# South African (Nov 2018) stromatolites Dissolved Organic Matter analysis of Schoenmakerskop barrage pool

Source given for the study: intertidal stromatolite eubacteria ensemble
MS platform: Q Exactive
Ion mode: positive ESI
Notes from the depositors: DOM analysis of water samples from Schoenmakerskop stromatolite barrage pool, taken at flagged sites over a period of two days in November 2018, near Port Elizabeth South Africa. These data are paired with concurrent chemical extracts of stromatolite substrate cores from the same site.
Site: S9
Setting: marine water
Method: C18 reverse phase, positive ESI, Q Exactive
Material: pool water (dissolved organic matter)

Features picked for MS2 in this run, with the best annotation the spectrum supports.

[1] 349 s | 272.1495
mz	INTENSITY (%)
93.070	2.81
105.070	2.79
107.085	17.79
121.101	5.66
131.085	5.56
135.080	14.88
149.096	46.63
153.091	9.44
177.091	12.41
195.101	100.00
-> The ion is C13H22NO5+.
Assigned peaks: 107.085 C8H11+; 121.101 C9H13+; 131.085 C10H11+; 135.080 C9H11O+; 149.096 C10H13O+; 153.091 C9H13O2+; 177.091 C11H13O2+; 195.101 C11H15O3+

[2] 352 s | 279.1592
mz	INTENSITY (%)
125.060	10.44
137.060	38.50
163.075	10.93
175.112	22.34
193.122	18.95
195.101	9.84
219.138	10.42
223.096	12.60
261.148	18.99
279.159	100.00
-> The ion is C16H23O4+.
Assigned peaks: 125.060 C7H9O2+; 137.060 C8H9O2+; 163.075 C10H11O2+; 175.112 C12H15O+; 193.122 C12H17O2+; 195.101 C11H15O3+; 219.138 C14H19O2+; 223.096 C12H15O4+; 261.148 C16H21O3+; 279.159 C16H23O4+ precursor

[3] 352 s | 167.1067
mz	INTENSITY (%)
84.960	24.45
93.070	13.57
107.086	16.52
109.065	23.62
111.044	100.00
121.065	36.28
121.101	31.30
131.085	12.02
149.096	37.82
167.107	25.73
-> The ion is C10H15O2+.
Assigned peaks: 93.070 C7H9+; 107.086 C8H11+; 109.065 C7H9O+; 111.044 C6H7O2+; 121.065 C8H9O+; 121.101 C9H13+; 131.085 C10H11+; 149.096 C10H13O+; 167.107 C10H15O2+ precursor

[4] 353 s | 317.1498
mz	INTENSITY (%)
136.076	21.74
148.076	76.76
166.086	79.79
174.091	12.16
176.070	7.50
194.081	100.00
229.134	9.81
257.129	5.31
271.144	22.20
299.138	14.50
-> Likely formula C17H20N2O4 ([M+H]+, ion C17H21N2O4+).
Assigned peaks: 136.076 C8H10NO+; 148.076 C9H10NO+; 166.086 C9H12NO2+; 174.091 C11H12NO+; 176.070 C10H10NO2+; 194.081 C10H12NO3+; 229.134 C14H17N2O+; 257.129 C15H17N2O2+; 271.144 C16H19N2O2+; 299.138 C17H19N2O3+
Chance of each structure for C17H20N2O4 [M+H]+: Cc1c(C=O)[nH]c(Cc2[nH]c(C=O)c(C)c2CCC(=O)O)c1C (in silico) (0.13); Cc1c(C=O)[nH]c(Cc2[nH]c(C=O)c(CCC(=O)O)c2C)c1C (in silico) (0.03); not listed (0.84)

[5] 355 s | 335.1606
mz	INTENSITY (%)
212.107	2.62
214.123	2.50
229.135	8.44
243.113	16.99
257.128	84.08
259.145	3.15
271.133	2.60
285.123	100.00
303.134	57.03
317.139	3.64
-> Likely formula C17H22N2O5 ([M+H]+, ion C17H23N2O5+).
Assigned peaks: 243.113 C14H15N2O2+; 257.128 C15H17N2O2+; 285.123 C16H17N2O3+; 303.134 C16H19N2O4+

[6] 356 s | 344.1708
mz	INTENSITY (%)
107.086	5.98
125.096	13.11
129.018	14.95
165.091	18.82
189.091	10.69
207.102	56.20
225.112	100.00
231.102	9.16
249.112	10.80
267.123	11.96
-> Likely formula C16H22O7 ([M+NH4]+, ion C16H26NO7+).
Assigned peaks: 107.086 C8H11+; 125.096 C8H13O+; 129.018 C5H5O4+; 165.091 C10H13O2+; 189.091 C12H13O2+; 207.102 C12H15O3+; 225.112 C12H17O4+; 231.102 C14H15O3+; 249.112 C14H17O4+; 267.123 C14H19O5+

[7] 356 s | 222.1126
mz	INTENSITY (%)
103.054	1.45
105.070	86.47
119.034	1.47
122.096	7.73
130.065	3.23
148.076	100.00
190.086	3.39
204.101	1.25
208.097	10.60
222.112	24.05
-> Likely formula C12H15NO3 ([M+H]+, ion C12H16NO3+). Likely class: Fatty Acyls.
Assigned peaks: 105.070 C8H9+; 122.096 C8H12N+; 148.076 C9H10NO+; 208.097 C11H14NO3+; 222.112 C12H16NO3+ precursor
Chance of each structure for C12H15NO3 [M+H]+: methyl 3-oxo-3-(2-phenylethylamino)propanoate, COC(=O)CC(=O)NCCc1ccccc1 (0.18); O=C(O)CCC(=O)NCCc1ccccc1 (0.04); not listed (0.78)

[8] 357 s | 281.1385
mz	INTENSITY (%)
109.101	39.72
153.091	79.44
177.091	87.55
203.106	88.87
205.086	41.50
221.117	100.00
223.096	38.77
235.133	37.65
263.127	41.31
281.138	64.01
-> Likely formula C15H20O5 ([M+H]+, ion C15H21O5+).
Assigned peaks: 109.101 C8H13+; 153.091 C9H13O2+; 177.091 C11H13O2+; 203.106 C13H15O2+; 205.086 C12H13O3+; 221.117 C13H17O3+; 223.096 C12H15O4+; 235.133 C14H19O3+; 263.127 C15H19O4+; 281.138 C15H21O5+ precursor

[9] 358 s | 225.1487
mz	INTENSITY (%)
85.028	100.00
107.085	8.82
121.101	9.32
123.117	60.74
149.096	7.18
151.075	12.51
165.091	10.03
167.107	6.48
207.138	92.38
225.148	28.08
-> Likely formula C13H20O3 ([M+H]+, ion C13H21O3+).
Assigned peaks: 85.028 C4H5O2+; 107.085 C8H11+; 121.101 C9H13+; 123.117 C9H15+; 149.096 C10H13O+; 151.075 C9H11O2+; 165.091 C10H13O2+; 167.107 C10H15O2+; 207.138 C13H19O2+; 225.148 C13H21O3+ precursor

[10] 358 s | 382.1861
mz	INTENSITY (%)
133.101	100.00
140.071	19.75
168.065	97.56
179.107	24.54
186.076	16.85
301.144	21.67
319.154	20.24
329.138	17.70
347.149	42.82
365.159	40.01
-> The ion is C19H28NO7+.
Assigned peaks: 133.101 C10H13+; 168.065 C8H10NO3+; 179.107 C11H15O2+; 186.076 C8H12NO4+; 301.144 C18H21O4+; 319.154 C18H23O5+; 329.138 C19H21O5+; 347.149 C19H23O6+; 365.159 C19H25O7+

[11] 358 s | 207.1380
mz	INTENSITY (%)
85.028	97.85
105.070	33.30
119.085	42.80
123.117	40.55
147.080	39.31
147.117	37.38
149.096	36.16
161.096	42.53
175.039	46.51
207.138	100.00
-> The ion is C13H19O2+.
Assigned peaks: 85.028 C4H5O2+; 105.070 C8H9+; 119.085 C9H11+; 123.117 C9H15+; 147.080 C10H11O+; 147.117 C11H15+; 149.096 C10H13O+; 161.096 C11H13O+; 207.138 C13H19O2+ precursor

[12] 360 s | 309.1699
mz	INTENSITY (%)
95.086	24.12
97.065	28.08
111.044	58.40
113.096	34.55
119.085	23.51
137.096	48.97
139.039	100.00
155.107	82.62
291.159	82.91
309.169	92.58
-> The ion is C17H25O5+.
Assigned peaks: 95.086 C7H11+; 97.065 C6H9O+; 111.044 C6H7O2+; 113.096 C7H13O+; 119.085 C9H11+; 137.096 C9H13O+; 139.039 C7H7O3+; 155.107 C9H15O2+; 291.159 C17H23O4+; 309.169 C17H25O5+ precursor

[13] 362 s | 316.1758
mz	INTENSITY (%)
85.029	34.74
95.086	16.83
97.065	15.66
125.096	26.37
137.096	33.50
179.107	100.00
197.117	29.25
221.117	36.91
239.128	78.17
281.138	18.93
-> The ion is C15H26NO6+.
Assigned peaks: 85.029 C4H5O2+; 95.086 C7H11+; 97.065 C6H9O+; 125.096 C8H13O+; 137.096 C9H13O+; 179.107 C11H15O2+; 197.117 C11H17O3+; 221.117 C13H17O3+; 239.128 C13H19O4+; 281.138 C15H21O5+

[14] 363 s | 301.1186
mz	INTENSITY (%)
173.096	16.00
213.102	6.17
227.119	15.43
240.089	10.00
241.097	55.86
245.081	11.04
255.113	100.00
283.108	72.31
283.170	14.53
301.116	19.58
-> The ion is C16H17N2O4+.
Assigned peaks: 173.096 C12H13O+; 213.102 C13H13N2O+; 240.089 C14H12N2O2+•; 241.097 C14H13N2O2+; 245.081 C14H13O4+; 255.113 C15H15N2O2+; 283.108 C16H15N2O3+; 301.116 C16H17N2O4+ precursor

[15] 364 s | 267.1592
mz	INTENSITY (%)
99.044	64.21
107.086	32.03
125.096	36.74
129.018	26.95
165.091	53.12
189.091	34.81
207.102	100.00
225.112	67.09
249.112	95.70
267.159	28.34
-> The ion is C15H23O4+.
Assigned peaks: 99.044 C5H7O2+; 107.086 C8H11+; 125.096 C8H13O+; 129.018 C5H5O4+; 165.091 C10H13O2+; 189.091 C12H13O2+; 207.102 C12H15O3+; 225.112 C12H17O4+; 267.159 C15H23O4+ precursor

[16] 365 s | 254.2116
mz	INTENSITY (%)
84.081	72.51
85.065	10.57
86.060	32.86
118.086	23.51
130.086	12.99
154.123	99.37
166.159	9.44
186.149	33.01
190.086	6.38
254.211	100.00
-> The ion is C15H28NO2+.
Assigned peaks: 84.081 C5H10N+; 85.065 C5H9O+; 86.060 C4H8NO+; 118.086 C5H12NO2+; 130.086 C6H12NO2+; 154.123 C9H16NO+; 166.159 C11H20N+; 186.149 C10H20NO2+; 254.211 C15H28NO2+ precursor

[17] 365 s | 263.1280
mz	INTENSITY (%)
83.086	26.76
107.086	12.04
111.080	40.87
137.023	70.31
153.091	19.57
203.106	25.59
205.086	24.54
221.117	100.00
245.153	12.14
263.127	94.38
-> The ion is C15H19O4+.
Assigned peaks: 83.086 C6H11+; 107.086 C8H11+; 111.080 C7H11O+; 137.023 C7H5O3+; 153.091 C9H13O2+; 203.106 C13H15O2+; 205.086 C12H13O3+; 221.117 C13H17O3+; 263.127 C15H19O4+ precursor

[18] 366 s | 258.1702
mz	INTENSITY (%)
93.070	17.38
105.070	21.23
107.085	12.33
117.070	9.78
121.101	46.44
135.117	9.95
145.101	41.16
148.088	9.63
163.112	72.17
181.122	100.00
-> The ion is C13H24NO4+.
Assigned peaks: 93.070 C7H9+; 105.070 C8H9+; 107.085 C8H11+; 117.070 C9H9+; 121.101 C9H13+; 135.117 C10H15+; 145.101 C11H13+; 163.112 C11H15O+; 181.122 C11H17O2+

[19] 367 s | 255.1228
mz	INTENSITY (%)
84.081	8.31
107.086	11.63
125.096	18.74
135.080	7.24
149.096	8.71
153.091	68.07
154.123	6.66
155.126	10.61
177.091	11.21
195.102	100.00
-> Likely formula C13H18O5 ([M+H]+, ion C13H19O5+).
Assigned peaks: 107.086 C8H11+; 125.096 C8H13O+; 135.080 C9H11O+; 149.096 C10H13O+; 153.091 C9H13O2+; 177.091 C11H13O2+; 195.102 C11H15O3+

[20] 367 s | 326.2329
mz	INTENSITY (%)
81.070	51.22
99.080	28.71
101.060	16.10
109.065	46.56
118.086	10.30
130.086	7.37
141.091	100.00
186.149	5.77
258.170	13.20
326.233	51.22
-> The ion is C18H32NO4+.
Assigned peaks: 81.070 C6H9+; 99.080 C6H11O+; 101.060 C5H9O2+; 109.065 C7H9O+; 118.086 C5H12NO2+; 130.086 C6H12NO2+; 141.091 C8H13O2+; 186.149 C10H20NO2+; 258.170 C13H24NO4+; 326.233 C18H32NO4+ precursor

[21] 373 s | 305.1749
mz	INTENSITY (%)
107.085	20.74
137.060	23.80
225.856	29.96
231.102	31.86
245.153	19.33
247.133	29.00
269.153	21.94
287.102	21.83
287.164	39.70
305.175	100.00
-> The ion is C18H25O4+.
Assigned peaks: 107.085 C8H11+; 137.060 C8H9O2+; 231.102 C14H15O3+; 245.153 C16H21O2+; 247.133 C15H19O3+; 269.153 C18H21O2+; 287.164 C18H23O3+; 305.175 C18H25O4+ precursor

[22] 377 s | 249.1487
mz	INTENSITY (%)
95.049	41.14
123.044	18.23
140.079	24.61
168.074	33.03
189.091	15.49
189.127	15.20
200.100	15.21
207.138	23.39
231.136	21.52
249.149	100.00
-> The ion is C15H21O3+.
Assigned peaks: 95.049 C6H7O+; 123.044 C7H7O2+; 189.091 C12H13O2+; 189.127 C13H17O+; 207.138 C13H19O2+; 249.149 C15H21O3+ precursor

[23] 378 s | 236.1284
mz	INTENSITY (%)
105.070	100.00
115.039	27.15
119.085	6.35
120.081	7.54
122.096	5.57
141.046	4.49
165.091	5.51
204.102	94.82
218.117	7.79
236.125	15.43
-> Likely formula C13H17NO3 ([M+H]+, ion C13H18NO3+). Likely class: Fatty Acyls.
Assigned peaks: 105.070 C8H9+; 115.039 C5H7O3+; 119.085 C9H11+; 120.081 C8H10N+; 122.096 C8H12N+; 165.091 C10H13O2+; 204.102 C12H14NO2+; 218.117 C13H16NO2+; 236.125 C13H18NO3+ precursor
Chance of each structure for C13H17NO3 [M+H]+: methyl 4-oxo-4-(2-phenylethylamino)butanoate, COC(=O)CCC(=O)NCCc1ccccc1 (in silico) (0.14); 5-oxo-5-(2-phenylethylamino)pentanoic acid, O=C(O)CCCC(=O)NCCc1ccccc1 (0.05); not listed (0.81)

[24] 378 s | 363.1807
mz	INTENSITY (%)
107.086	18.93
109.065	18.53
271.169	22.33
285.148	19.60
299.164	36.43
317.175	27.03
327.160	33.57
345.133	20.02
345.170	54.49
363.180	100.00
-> The ion is C20H27O6+.
Assigned peaks: 107.086 C8H11+; 109.065 C7H9O+; 271.169 C18H23O2+; 285.148 C18H21O3+; 299.164 C19H23O3+; 317.175 C19H25O4+; 327.160 C20H23O4+; 345.170 C20H25O5+; 363.180 C20H27O6+ precursor

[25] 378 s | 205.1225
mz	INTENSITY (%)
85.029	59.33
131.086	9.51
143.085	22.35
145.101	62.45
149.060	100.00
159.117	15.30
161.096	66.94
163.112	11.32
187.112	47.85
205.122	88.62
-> The ion is C13H17O2+.
Assigned peaks: 85.029 C4H5O2+; 131.086 C10H11+; 143.085 C11H11+; 145.101 C11H13+; 149.060 C9H9O2+; 159.117 C12H15+; 161.096 C11H13O+; 163.112 C11H15O+; 187.112 C13H15O+; 205.122 C13H17O2+ precursor

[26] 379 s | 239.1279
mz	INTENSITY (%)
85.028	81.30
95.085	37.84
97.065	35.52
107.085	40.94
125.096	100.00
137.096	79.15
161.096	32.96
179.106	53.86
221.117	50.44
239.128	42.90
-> Likely formula C13H18O4 ([M+H]+, ion C13H19O4+).
Assigned peaks: 85.028 C4H5O2+; 95.085 C7H11+; 97.065 C6H9O+; 107.085 C8H11+; 125.096 C8H13O+; 137.096 C9H13O+; 161.096 C11H13O+; 179.106 C11H15O2+; 221.117 C13H17O3+; 239.128 C13H19O4+ precursor

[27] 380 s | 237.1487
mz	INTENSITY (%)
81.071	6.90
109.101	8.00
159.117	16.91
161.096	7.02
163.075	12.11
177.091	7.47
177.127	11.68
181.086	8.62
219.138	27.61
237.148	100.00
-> Likely formula C14H20O3 ([M+H]+, ion C14H21O3+).
Assigned peaks: 109.101 C8H13+; 159.117 C12H15+; 161.096 C11H13O+; 163.075 C10H11O2+; 177.091 C11H13O2+; 177.127 C12H17O+; 181.086 C10H13O3+; 219.138 C14H19O2+; 237.148 C14H21O3+ precursor

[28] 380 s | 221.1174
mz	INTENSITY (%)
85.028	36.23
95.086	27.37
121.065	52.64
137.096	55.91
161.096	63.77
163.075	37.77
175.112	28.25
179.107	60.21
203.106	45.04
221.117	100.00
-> The ion is C13H17O3+.
Assigned peaks: 85.028 C4H5O2+; 95.086 C7H11+; 121.065 C8H9O+; 137.096 C9H13O+; 161.096 C11H13O+; 163.075 C10H11O2+; 175.112 C12H15O+; 179.107 C11H15O2+; 203.106 C13H15O2+; 221.117 C13H17O3+ precursor

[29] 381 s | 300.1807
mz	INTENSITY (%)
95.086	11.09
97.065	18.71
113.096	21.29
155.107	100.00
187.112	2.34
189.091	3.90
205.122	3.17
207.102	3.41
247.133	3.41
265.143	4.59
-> The ion is C15H26NO5+.
Assigned peaks: 95.086 C7H11+; 97.065 C6H9O+; 113.096 C7H13O+; 155.107 C9H15O2+; 265.143 C15H21O4+

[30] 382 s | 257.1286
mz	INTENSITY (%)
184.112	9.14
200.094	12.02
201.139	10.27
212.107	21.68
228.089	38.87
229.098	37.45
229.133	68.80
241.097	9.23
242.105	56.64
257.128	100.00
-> The ion is C15H17N2O2+.
Assigned peaks: 184.112 C13H14N+; 200.094 C12H12N2O+•; 201.139 C13H17N2+; 212.107 C14H14NO+; 228.089 C13H12N2O2+•; 229.098 C13H13N2O2+; 229.133 C14H17N2O+; 241.097 C14H13N2O2+; 242.105 C14H14N2O2+•; 257.128 C15H17N2O2+ precursor
